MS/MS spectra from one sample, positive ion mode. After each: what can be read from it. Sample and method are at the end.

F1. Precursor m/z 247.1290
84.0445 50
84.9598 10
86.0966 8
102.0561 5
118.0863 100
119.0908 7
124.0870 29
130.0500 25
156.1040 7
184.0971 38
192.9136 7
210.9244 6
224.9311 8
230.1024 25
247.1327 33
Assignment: Ion C10H19N2O5+, likely [M+H]+ of C10H18N2O5; structure open. Likely class: Carboxylic acids and derivatives. Retention time: 0.5 min.
Structure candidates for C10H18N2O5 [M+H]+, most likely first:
  gamma-glutamylvaline, CC(C)C(NC(=O)CCC(N)C(=O)O)C(=O)O, p=22%
  2-amino-5-[[(1S)-1-carboxybutyl]amino]-5-oxopentanoic acid, CCCC(NC(=O)CCC(N)C(=O)O)C(=O)O, p=15%
  none of these, p=63%

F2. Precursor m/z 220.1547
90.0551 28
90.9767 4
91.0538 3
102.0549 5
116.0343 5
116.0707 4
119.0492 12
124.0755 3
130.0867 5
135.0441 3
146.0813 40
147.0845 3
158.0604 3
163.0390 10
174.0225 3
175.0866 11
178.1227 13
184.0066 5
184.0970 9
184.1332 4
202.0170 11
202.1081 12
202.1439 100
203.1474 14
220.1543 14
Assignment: Peaks explained: 202.1439 C10H20NO3+, 146.0813 C6H12NO3+. Ion C10H22NO4+, likely [M+H]+ of C10H21NO4; structure open. Retention time: 0.5 min.
Structure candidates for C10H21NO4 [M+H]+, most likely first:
  Miglustat, CCCCN1CC(O)C(O)C(O)C1CO, p=10%
  none of these, p=90%

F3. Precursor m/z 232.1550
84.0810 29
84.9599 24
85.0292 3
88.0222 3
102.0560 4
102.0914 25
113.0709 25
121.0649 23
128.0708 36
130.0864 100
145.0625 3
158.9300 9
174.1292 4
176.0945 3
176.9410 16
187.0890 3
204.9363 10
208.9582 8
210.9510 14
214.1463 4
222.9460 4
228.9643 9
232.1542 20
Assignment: The ion is C11H22NO4+. Retention time: 0.6 min.

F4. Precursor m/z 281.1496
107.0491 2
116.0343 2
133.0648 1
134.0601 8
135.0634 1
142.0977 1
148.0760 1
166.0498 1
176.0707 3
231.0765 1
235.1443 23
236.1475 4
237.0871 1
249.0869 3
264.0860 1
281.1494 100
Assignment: Fragments: 235.1443 C13H19N2O2+, 176.0707 C10H10NO2+, 134.0601 C8H8NO+. Tentative composition C14H21N2O4+. Likely class: Carboxylic acids and derivatives. Retention time: 0.6 min.
Structure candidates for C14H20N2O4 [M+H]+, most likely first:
  CCC(C)C(N=Cc1c(CO)cnc(C)c1O)C(=O)O, p=17%
  Val-Tyr, CC(C)C(N)C(=O)NC(Cc1ccc(O)cc1)C(=O)O, p=3%
  none of these, p=80%

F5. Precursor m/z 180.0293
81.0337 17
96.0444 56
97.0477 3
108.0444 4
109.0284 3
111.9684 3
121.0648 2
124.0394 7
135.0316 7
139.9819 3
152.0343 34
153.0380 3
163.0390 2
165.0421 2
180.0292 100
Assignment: The ion is C8H6NO4+. Retention time: 0.9 min.
Structure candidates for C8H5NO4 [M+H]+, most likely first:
  7-hydroxy-4H-1,4-benzoxazine-2,3-dione, O=c1[nH]c2ccc(O)cc2oc1=O, p=28%
  none of these, p=72%

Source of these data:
Organism: Zea mays
Instrument: Q-Exactive
Preparation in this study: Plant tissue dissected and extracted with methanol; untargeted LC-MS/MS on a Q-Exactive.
Material: corn plant tissue
Treatment: untreated control
Extract: methanol
Data set: Corn-Bacillus Interaction V
